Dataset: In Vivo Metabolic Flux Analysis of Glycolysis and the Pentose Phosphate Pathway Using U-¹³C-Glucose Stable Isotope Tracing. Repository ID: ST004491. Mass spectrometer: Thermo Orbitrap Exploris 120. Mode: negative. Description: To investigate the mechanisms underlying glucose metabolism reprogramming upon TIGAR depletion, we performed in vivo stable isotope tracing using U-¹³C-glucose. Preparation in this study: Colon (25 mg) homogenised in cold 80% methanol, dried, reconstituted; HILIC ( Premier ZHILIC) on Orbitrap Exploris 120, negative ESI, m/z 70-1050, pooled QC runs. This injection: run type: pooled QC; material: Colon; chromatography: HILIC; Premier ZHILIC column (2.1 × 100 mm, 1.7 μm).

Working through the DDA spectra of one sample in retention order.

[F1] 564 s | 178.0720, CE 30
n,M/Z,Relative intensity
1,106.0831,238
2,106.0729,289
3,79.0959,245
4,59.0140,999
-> C6H12NO5-; most likely C6H13NO5 as [M-H]-. No structure assigned.
Annotated peaks: 59.0140 C2H3O2-
Possible structures for C6H13NO5 [M-H]- (probability): 8% Kanosamine, NC(C(O)C=O)C(O)C(O)CO; 4% Glucosamine, NC1C(O)OC(CO)C(O)C1O; 88% none of these

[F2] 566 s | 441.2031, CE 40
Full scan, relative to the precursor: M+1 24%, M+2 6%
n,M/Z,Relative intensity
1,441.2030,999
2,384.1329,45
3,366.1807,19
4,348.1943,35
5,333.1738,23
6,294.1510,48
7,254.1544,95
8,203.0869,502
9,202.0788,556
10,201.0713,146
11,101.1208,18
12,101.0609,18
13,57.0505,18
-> Ion C24H29N2O6-; neutral C24H30N2O6, RDBE 11; structure open.
Annotated peaks: 441.2030 C24H29N2O6- precursor; 294.1510 C19H20NO2-; 254.1544 C17H20NO-

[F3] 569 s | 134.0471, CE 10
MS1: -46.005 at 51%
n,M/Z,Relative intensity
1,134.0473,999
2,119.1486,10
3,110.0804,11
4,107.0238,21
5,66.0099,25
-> The ion is C5H4N5-.
